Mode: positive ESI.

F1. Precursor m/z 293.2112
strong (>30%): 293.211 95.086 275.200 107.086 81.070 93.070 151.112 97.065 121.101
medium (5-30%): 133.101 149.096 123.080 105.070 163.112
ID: The ion is C18H29O3+. Class: Fatty Acyls. Confidence 1.00. It comes off at 4.6 min.
Peaks: m/z 293.211 precursor; m/z 275.200 C18H27O2+ (loss of H2O); m/z 163.112 C11H15O+ (loss of C7H14O2); m/z 151.112 C10H15O+ (loss of C8H14O2); m/z 149.096 C10H13O+ (loss of C8H16O2); m/z 123.080 C8H11O+ (loss of C10H18O2); m/z 107.086 C8H11+ (loss of C10H18O3); m/z 105.070 C8H9+ (loss of C10H20O3); m/z 97.065 C6H9O+ (loss of C12H20O2); m/z 95.086 C7H11+ (loss of C11H18O3); m/z 93.070 C7H9+; m/z 81.070 C6H9+

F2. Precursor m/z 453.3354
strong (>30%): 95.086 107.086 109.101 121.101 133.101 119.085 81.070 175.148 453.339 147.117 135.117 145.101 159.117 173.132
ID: The ion is C30H45O3+. Class: Prenol lipids. Confidence 1.00. It comes off at 4.6 min.
Peaks: m/z 453.339 precursor; m/z 175.148 C13H19+; m/z 119.085 C9H11+; m/z 109.101 C8H13+; m/z 107.086 C8H11+; m/z 95.086 C7H11+; m/z 81.070 C6H9+

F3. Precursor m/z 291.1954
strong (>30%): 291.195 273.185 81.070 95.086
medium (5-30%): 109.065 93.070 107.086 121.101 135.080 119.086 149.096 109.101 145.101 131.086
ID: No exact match. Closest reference: FA 18:3;O2 ([M+H-H2O]+ 293.2111), shifted by -2.0157 (-H2). Ion formula C18H27O3+. Treat the relationship as a lead only. It comes off at 4.6 min.
Peaks: m/z 291.195 precursor; m/z 273.185 C18H25O2+ (loss of H2O); m/z 149.096 C10H13O+ (loss of C8H14O2); m/z 135.080 C9H11O+ (loss of C9H16O2); m/z 119.086 C9H11+ (loss of C9H16O3); m/z 109.101 C8H13+ (loss of C10H14O3); m/z 109.065 C7H9O+ (loss of C11H18O2); m/z 107.086 C8H11+ (loss of C10H16O3); m/z 95.086 C7H11+ (loss of C11H16O3); m/z 93.070 C7H9+ (loss of C11H18O3); m/z 81.070 C6H9+

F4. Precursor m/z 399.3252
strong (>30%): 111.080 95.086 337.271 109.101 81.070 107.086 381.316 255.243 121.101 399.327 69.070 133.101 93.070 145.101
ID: The ion is C27H43O2+. Confidence 0.98. It comes off at 4.6 min.
Possible structures (probability): CC(=CCCC(C)C)C1CCC2C3CC(=O)C4CC(=O)CCC4(C)C3CCC12C as [M+H]+, p=0.16; CC(C)=CCCC(C)C1CCC2C3CC=C4CC(O)CC(=O)C4(C)C3CCC12C as [M+H]+, p=0.07; Calcitriol, C=C1C(=CC=C2CCCC3(C)C2CCC3C(C)CCCC(C)(C)O)CC(O)CC1O as [M+H-H2O]+, p=0.03; none of these, p=0.74
Peaks: m/z 399.327 precursor; m/z 381.316 C27H41O+ (loss of H2O); m/z 111.080 C7H11O+; m/z 109.101 C8H13+; m/z 107.086 C8H11+; m/z 95.086 C7H11+; m/z 93.070 C7H9+; m/z 81.070 C6H9+; m/z 69.070 C5H9+

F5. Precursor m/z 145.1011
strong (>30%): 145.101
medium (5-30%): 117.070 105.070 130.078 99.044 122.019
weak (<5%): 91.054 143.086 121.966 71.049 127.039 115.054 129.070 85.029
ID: The ion is C11H13+. Confidence 0.99. It comes off at 4.7 min.
Peaks: m/z 130.078 C10H10+•; m/z 129.070 C10H9+ (loss of CH4); m/z 117.070 C9H9+ (loss of C2H4); m/z 115.054 C9H7+ (loss of C2H6); m/z 105.070 C8H9+ (loss of C3H4); m/z 91.054 C7H7+ (loss of C4H6)

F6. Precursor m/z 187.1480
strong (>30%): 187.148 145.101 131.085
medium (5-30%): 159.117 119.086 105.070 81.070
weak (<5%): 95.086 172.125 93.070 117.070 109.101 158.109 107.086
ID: The ion is C14H19+. Confidence 1.00. It comes off at 4.7 min.
Peaks: m/z 187.148 precursor; m/z 119.086 C9H11+ (loss of C5H8); m/z 117.070 C9H9+ (loss of C5H10); m/z 109.101 C8H13+ (loss of C6H6); m/z 107.086 C8H11+ (loss of C6H8); m/z 105.070 C8H9+ (loss of C6H10); m/z 95.086 C7H11+ (loss of C7H8); m/z 93.070 C7H9+ (loss of C7H10); m/z 81.070 C6H9+ (loss of C8H10)

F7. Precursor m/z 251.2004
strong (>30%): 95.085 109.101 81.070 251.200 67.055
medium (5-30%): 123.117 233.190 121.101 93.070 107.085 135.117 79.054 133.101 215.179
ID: The ion is C16H27O2+. Class: Fatty Acyls. Confidence 1.00. It comes off at 4.7 min.
Peaks: m/z 251.200 precursor; m/z 233.190 C16H25O+ (loss of H2O); m/z 215.179 C16H23+ (loss of 2 H2O); m/z 109.101 C8H13+ (loss of C8H14O2); m/z 107.085 C8H11+ (loss of C8H16O2); m/z 95.085 C7H11+ (loss of C9H16O2); m/z 93.070 C7H9+ (loss of C9H18O2); m/z 81.070 C6H9+ (loss of C10H18O2); m/z 79.054 C6H7+ (loss of C10H20O2); m/z 67.055 C5H7+ (loss of C11H20O2)

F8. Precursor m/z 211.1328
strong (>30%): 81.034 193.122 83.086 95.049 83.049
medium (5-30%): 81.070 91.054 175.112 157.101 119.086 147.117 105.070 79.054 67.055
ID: The ion is C12H19O3+. Confidence 1.00. It comes off at 4.7 min.
Peaks: m/z 193.122 C12H17O2+ (loss of H2O); m/z 175.112 C12H15O+ (loss of 2 H2O); m/z 157.101 C12H13+ (loss of 3 H2O); m/z 119.086 C9H11+ (loss of C3H8O3); m/z 105.070 C8H9+ (loss of C4H10O3); m/z 95.049 C6H7O+ (loss of C6H12O2); m/z 91.054 C7H7+ (loss of C5H12O3); m/z 83.086 C6H11+ (loss of C6H8O3); m/z 83.049 C5H7O+ (loss of C7H12O2); m/z 81.070 C6H9+ (loss of C6H10O3); m/z 81.034 C5H5O+ (loss of C7H14O2); m/z 79.054 C6H7+ (loss of C6H12O3); m/z 67.055 C5H7+ (loss of C7H12O3)

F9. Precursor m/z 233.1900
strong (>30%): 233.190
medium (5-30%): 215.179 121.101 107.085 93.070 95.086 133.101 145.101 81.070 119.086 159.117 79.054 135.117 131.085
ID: The ion is C16H25O+. Confidence 1.00. Possibly an in-source product of F7. It comes off at 4.7 min.
Peaks: m/z 233.190 precursor; m/z 215.179 C16H23+ (loss of H2O); m/z 119.086 C9H11+ (loss of C7H14O); m/z 107.085 C8H11+ (loss of C8H14O); m/z 95.086 C7H11+ (loss of C9H14O); m/z 93.070 C7H9+ (loss of C9H16O); m/z 81.070 C6H9+ (loss of C10H16O); m/z 79.054 C6H7+ (loss of C10H18O)

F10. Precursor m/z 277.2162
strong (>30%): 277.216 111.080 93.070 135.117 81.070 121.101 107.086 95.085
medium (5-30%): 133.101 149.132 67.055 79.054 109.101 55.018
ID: The ion is C18H29O2+. Confidence 1.00. It comes off at 4.7 min.
Peaks: m/z 277.216 precursor; m/z 111.080 C7H11O+ (loss of C11H18O); m/z 109.101 C8H13+ (loss of C10H16O2); m/z 107.086 C8H11+ (loss of C10H18O2); m/z 95.085 C7H11+ (loss of C11H18O2); m/z 93.070 C7H9+ (loss of C11H20O2); m/z 81.070 C6H9+ (loss of C12H20O2); m/z 79.054 C6H7+ (loss of C12H22O2); m/z 67.055 C5H7+; m/z 55.018 C3H3O+

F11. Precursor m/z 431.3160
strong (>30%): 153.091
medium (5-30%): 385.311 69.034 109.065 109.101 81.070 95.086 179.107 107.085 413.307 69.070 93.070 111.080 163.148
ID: The ion is C27H43O4+. Confidence 0.93. It comes off at 4.7 min.
Peaks: m/z 385.311 C26H41O2+ (loss of CH2O2); m/z 179.107 C11H15O2+; m/z 163.148 C12H19+; m/z 153.091 C9H13O2+; m/z 111.080 C7H11O+; m/z 109.101 C8H13+; m/z 109.065 C7H9O+; m/z 107.085 C8H11+; m/z 95.086 C7H11+; m/z 93.070 C7H9+; m/z 81.070 C6H9+; m/z 69.070 C5H9+; m/z 69.034 C4H5O+

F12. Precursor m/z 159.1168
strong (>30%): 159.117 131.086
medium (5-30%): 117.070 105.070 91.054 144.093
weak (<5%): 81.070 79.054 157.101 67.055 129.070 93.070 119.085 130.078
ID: The ion is C12H15+. Confidence 1.00. It comes off at 4.8 min.
Peaks: m/z 144.093 C11H12+•; m/z 129.070 C10H9+ (loss of C2H6); m/z 117.070 C9H9+ (loss of C3H6); m/z 105.070 C8H9+ (loss of C4H6); m/z 93.070 C7H9+ (loss of C5H6); m/z 91.054 C7H7+ (loss of C5H8); m/z 81.070 C6H9+ (loss of C6H6); m/z 79.054 C6H7+ (loss of C6H8); m/z 67.055 C5H7+ (loss of C7H8)

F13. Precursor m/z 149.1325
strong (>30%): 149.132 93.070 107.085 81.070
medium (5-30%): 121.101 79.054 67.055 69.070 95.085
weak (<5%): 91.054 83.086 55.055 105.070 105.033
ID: The ion is C11H17+. Confidence 1.00. It comes off at 4.8 min.
Peaks: m/z 107.085 C8H11+ (loss of C3H6); m/z 105.070 C8H9+ (loss of C3H8); m/z 95.085 C7H11+ (loss of C4H6); m/z 93.070 C7H9+ (loss of C4H8); m/z 91.054 C7H7+ (loss of C4H10); m/z 83.086 C6H11+ (loss of C5H6); m/z 81.070 C6H9+ (loss of C5H8); m/z 79.054 C6H7+ (loss of C5H10); m/z 69.070 C5H9+ (loss of C6H8); m/z 67.055 C5H7+ (loss of C6H10); m/z 55.055 C4H7+ (loss of C7H10)

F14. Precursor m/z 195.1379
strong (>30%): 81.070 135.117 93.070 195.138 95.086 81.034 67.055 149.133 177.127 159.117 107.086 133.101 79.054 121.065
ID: The ion is C12H19O2+. Confidence 1.00. It comes off at 4.8 min.
Peaks: m/z 195.138 precursor; m/z 177.127 C12H17O+ (loss of H2O); m/z 121.065 C8H9O+ (loss of C4H10O); m/z 107.086 C8H11+ (loss of C4H8O2); m/z 95.086 C7H11+ (loss of C5H8O2); m/z 93.070 C7H9+ (loss of C5H10O2); m/z 81.070 C6H9+ (loss of C6H10O2); m/z 81.034 C5H5O+ (loss of C7H14O); m/z 79.054 C6H7+ (loss of C6H12O2); m/z 67.055 C5H7+ (loss of C7H12O2)

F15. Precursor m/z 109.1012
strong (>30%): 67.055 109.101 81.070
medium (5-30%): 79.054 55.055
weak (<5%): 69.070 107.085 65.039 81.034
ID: The ion is C8H13+. Confidence 1.00. It comes off at 4.8 min.
Peaks: m/z 109.101 precursor; m/z 81.070 C6H9+ (loss of C2H4); m/z 79.054 C6H7+ (loss of C2H6); m/z 69.070 C5H9+ (loss of C3H4); m/z 67.055 C5H7+ (loss of C3H6); m/z 55.055 C4H7+ (loss of C4H6)

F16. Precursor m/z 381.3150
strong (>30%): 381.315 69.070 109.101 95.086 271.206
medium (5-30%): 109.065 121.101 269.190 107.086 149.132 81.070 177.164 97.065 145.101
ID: Best ion formula, uncertain: C27H41O+. Confidence 0.89. It comes off at 4.8 min.
Possible structures (probability): C=C1CCC(O)CC1=CC=C1CCCC2(C)C1CCC2C(C)C=CCC(C)(C)O as [M+H-H2O]+, p=0.16; Secalciferol, C=C1CCC(O)CC1=CC=C1CCCC2(C)C1CCC2C(C)CCC(O)C(C)(C)O as [M+H-2H2O]+, p=0.04; none of these, p=0.80
Peaks: m/z 381.315 precursor; m/z 271.206 C19H27O+ (loss of C8H14); m/z 269.190 C19H25O+ (loss of C8H16); m/z 177.164 C13H21+; m/z 109.101 C8H13+; m/z 109.065 C7H9O+; m/z 107.086 C8H11+; m/z 97.065 C6H9O+; m/z 95.086 C7H11+; m/z 81.070 C6H9+; m/z 69.070 C5H9+

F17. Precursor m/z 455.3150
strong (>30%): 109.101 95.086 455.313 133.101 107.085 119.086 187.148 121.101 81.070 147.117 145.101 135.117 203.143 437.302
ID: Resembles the [M+H-H2O]+ spectrum of enoxolone (CC1(C(=O)O)CCC2(C)CCC3(C)C(=CC(=O)C4C5(C)CCC(O)C(C)(C)C5CCC43C)C2C1, m/z 453.3363); the precursor differs by +O -CH2. Ion formula C29H43O4+. The link is tentative. It comes off at 4.9 min.
Peaks: m/z 455.313 precursor; m/z 203.143 C14H19O+; m/z 187.148 C14H19+; m/z 119.086 C9H11+; m/z 109.101 C8H13+; m/z 107.085 C8H11+; m/z 95.086 C7H11+; m/z 81.070 C6H9+

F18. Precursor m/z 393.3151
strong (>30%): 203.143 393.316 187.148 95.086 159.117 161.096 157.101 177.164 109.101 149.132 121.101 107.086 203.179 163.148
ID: The ion is C28H41O+. Confidence 0.98. It comes off at 4.9 min.
Peaks: m/z 393.316 precursor; m/z 203.179 C15H23+ (loss of C13H18O); m/z 203.143 C14H19O+ (loss of C14H22); m/z 187.148 C14H19+; m/z 177.164 C13H21+; m/z 163.148 C12H19+; m/z 161.096 C11H13O+; m/z 157.101 C12H13+; m/z 109.101 C8H13+; m/z 107.086 C8H11+; m/z 95.086 C7H11+

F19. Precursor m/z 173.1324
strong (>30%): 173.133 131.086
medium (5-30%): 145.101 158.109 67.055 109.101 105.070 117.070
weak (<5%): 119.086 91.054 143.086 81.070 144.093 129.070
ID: The ion is C13H17+. Confidence 1.00. It comes off at 4.9 min.
Peaks: m/z 158.109 C12H14+•; m/z 143.086 C11H11+ (loss of C2H6); m/z 129.070 C10H9+ (loss of C3H8); m/z 119.086 C9H11+ (loss of C4H6); m/z 117.070 C9H9+ (loss of C4H8); m/z 109.101 C8H13+ (loss of C5H4); m/z 105.070 C8H9+ (loss of C5H8); m/z 91.054 C7H7+ (loss of C6H10); m/z 81.070 C6H9+ (loss of C7H8); m/z 67.055 C5H7+ (loss of C8H10)

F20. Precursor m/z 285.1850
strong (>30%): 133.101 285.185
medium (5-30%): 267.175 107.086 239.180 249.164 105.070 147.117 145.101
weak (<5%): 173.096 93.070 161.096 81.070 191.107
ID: The ion is C19H25O2+. Confidence 1.00. It comes off at 5.0 min.
Peaks: m/z 285.185 precursor; m/z 267.175 C19H23O+ (loss of H2O); m/z 249.164 C19H21+ (loss of 2 H2O); m/z 239.180 C18H23+ (loss of CH2O2); m/z 191.107 C12H15O2+ (loss of C7H10); m/z 173.096 C12H13O+ (loss of C7H12O); m/z 161.096 C11H13O+ (loss of C8H12O); m/z 107.086 C8H11+ (loss of C11H14O2); m/z 105.070 C8H9+ (loss of C11H16O2); m/z 93.070 C7H9+ (loss of C12H16O2); m/z 81.070 C6H9+

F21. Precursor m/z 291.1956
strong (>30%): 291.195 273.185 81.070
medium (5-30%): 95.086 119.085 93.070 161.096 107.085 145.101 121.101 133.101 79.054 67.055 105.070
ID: The ion is C18H27O3+. Confidence 1.00. It comes off at 5.0 min.
Peaks: m/z 291.195 precursor; m/z 273.185 C18H25O2+ (loss of H2O); m/z 161.096 C11H13O+ (loss of C7H14O2); m/z 119.085 C9H11+ (loss of C9H16O3); m/z 107.085 C8H11+ (loss of C10H16O3); m/z 105.070 C8H9+ (loss of C10H18O3); m/z 95.086 C7H11+ (loss of C11H16O3); m/z 93.070 C7H9+ (loss of C11H18O3); m/z 81.070 C6H9+; m/z 79.054 C6H7+; m/z 67.055 C5H7+

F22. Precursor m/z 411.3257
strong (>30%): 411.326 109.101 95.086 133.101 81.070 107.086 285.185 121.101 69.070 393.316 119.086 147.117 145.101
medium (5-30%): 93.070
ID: The ion is C28H43O2+. Confidence 1.00. It comes off at 5.0 min.
Peaks: m/z 411.326 precursor; m/z 393.316 C28H41O+ (loss of H2O); m/z 285.185 C19H25O2+ (loss of C9H18); m/z 119.086 C9H11+; m/z 109.101 C8H13+; m/z 107.086 C8H11+; m/z 95.086 C7H11+; m/z 93.070 C7H9+; m/z 81.070 C6H9+; m/z 69.070 C5H9+

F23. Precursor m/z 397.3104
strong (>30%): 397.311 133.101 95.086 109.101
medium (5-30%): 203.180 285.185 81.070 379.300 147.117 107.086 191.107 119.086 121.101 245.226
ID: The ion is C27H41O2+. Class: Steroids and steroid derivatives. Confidence 0.99. It comes off at 5.1 min.
Peaks: m/z 397.311 precursor; m/z 379.300 C27H39O+ (loss of H2O); m/z 285.185 C19H25O2+ (loss of C8H16); m/z 245.226 C18H29+ (loss of C9H12O2); m/z 203.180 C15H23+ (loss of C12H18O2); m/z 191.107 C12H15O2+; m/z 119.086 C9H11+; m/z 109.101 C8H13+; m/z 107.086 C8H11+; m/z 95.086 C7H11+; m/z 81.070 C6H9+

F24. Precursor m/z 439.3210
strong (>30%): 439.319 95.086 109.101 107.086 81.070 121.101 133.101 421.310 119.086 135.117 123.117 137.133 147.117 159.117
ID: Level 3: related to the [M+H]+ ion of a known compound, CC(=CCCC(C)C1CCC2(C)C3=CCC4C(C)(C)C(=O)CCC4(C)C3CCC12C)C(=O)O, with -CH4 (-16.0313 Da). Ion C29H43O3+, neutral C29H42O3. Treat the relationship as a lead only. It comes off at 5.1 min.
Peaks: m/z 439.319 precursor; m/z 421.310 C29H41O2+ (loss of H2O); m/z 137.133 C10H17+; m/z 119.086 C9H11+; m/z 109.101 C8H13+; m/z 107.086 C8H11+; m/z 95.086 C7H11+; m/z 81.070 C6H9+

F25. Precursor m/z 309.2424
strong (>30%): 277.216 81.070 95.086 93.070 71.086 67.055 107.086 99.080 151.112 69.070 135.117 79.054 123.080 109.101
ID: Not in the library, but it fragments like FA 18:3;O offset by +14.0157 = +CH2. So [M+H]+ of C19H32O3. Probably one more CH2 (methylated form or homolog); the site is not known. The link is tentative. It comes off at 5.1 min.
Peaks: m/z 277.216 C18H29O2+ (loss of CH4O); m/z 151.112 C10H15O+ (loss of C9H18O2); m/z 123.080 C8H11O+ (loss of C11H22O2); m/z 109.101 C8H13+; m/z 107.086 C8H11+; m/z 99.080 C6H11O+; m/z 95.086 C7H11+; m/z 93.070 C7H9+; m/z 81.070 C6H9+; m/z 79.054 C6H7+; m/z 71.086 C5H11+; m/z 69.070 C5H9+; m/z 67.055 C5H7+

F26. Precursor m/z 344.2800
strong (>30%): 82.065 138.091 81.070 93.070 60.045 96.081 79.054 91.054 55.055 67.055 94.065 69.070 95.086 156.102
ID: The ion is C19H38NO4+. Confidence 0.98. It comes off at 5.1 min.
Peaks: m/z 156.102 C8H14NO2+ (loss of C11H24O2); m/z 138.091 C8H12NO+; m/z 96.081 C6H10N+; m/z 95.086 C7H11+; m/z 94.065 C6H8N+; m/z 93.070 C7H9+; m/z 91.054 C7H7+; m/z 82.065 C5H8N+; m/z 81.070 C6H9+; m/z 79.054 C6H7+; m/z 69.070 C5H9+; m/z 67.055 C5H7+; m/z 60.045 C2H6NO+; m/z 55.055 C4H7+

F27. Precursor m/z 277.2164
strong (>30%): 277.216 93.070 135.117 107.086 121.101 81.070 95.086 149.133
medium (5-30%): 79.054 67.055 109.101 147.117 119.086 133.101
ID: The ion is C18H29O2+. Confidence 1.00. It comes off at 5.1 min.
Peaks: m/z 277.216 precursor; m/z 119.086 C9H11+ (loss of C9H18O2); m/z 109.101 C8H13+ (loss of C10H16O2); m/z 107.086 C8H11+ (loss of C10H18O2); m/z 95.086 C7H11+ (loss of C11H18O2); m/z 93.070 C7H9+ (loss of C11H20O2); m/z 81.070 C6H9+ (loss of C12H20O2); m/z 79.054 C6H7+ (loss of C12H22O2); m/z 67.055 C5H7+

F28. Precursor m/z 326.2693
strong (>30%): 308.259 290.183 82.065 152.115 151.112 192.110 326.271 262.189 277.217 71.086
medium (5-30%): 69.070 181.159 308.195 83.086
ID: The ion is C19H36NO3+. Confidence 0.95. It comes off at 5.1 min.
Possible structures for C19H35NO3 [M+H]+ (probability): 7-[4-(3-hydroxyoct-1-enyl)pyrrolidin-3-yl]heptanoic acid, CCCCCC(O)C=CC1CNCC1CCCCCCC(=O)O, p=0.06; 7-[2-(3-hydroxyoct-1-enyl)pyrrolidin-3-yl]heptanoic acid, CCCCCC(O)C=CC1NCCC1CCCCCCC(=O)O, p=0.03; Fluvirucinin C2, CCC1CCCC(O)(CC)CCCNC(=O)C(CC)C(=O)CC1, p=0.03; none of these, p=0.88
Peaks: m/z 326.271 precursor; m/z 308.259 C19H34NO2+ (loss of H2O); m/z 277.217 C18H29O2+ (loss of CH7NO); m/z 181.159 C12H21O+ (loss of C7H15NO2); m/z 151.112 C10H15O+ (loss of C9H21NO2); m/z 83.086 C6H11+; m/z 82.065 C5H8N+; m/z 71.086 C5H11+; m/z 69.070 C5H9+

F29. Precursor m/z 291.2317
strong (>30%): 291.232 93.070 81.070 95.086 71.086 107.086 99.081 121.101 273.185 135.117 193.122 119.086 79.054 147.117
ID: The ion is C19H31O2+. Class: Fatty Acyls. Confidence 1.00. It comes off at 5.2 min.
Peaks: m/z 291.232 precursor; m/z 193.122 C12H17O2+ (loss of C7H14); m/z 119.086 C9H11+ (loss of C10H20O2); m/z 107.086 C8H11+ (loss of C11H20O2); m/z 99.081 C6H11O+ (loss of C13H20O); m/z 95.086 C7H11+ (loss of C12H20O2); m/z 93.070 C7H9+ (loss of C12H22O2); m/z 81.070 C6H9+; m/z 79.054 C6H7+; m/z 71.086 C5H11+

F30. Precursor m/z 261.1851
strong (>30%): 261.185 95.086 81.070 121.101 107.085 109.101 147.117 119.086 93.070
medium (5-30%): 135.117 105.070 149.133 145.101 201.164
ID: The ion is C17H25O2+. Confidence 1.00. It comes off at 5.2 min.
Peaks: m/z 261.185 precursor; m/z 201.164 C15H21+ (loss of C2H4O2); m/z 119.086 C9H11+ (loss of C8H14O2); m/z 109.101 C8H13+ (loss of C9H12O2); m/z 107.085 C8H11+ (loss of C9H14O2); m/z 105.070 C8H9+ (loss of C9H16O2); m/z 95.086 C7H11+ (loss of C10H14O2); m/z 93.070 C7H9+ (loss of C10H16O2); m/z 81.070 C6H9+ (loss of C11H16O2)

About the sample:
Source given for the study: environmental samples
Mass spectrometer: Q Exactive
Method: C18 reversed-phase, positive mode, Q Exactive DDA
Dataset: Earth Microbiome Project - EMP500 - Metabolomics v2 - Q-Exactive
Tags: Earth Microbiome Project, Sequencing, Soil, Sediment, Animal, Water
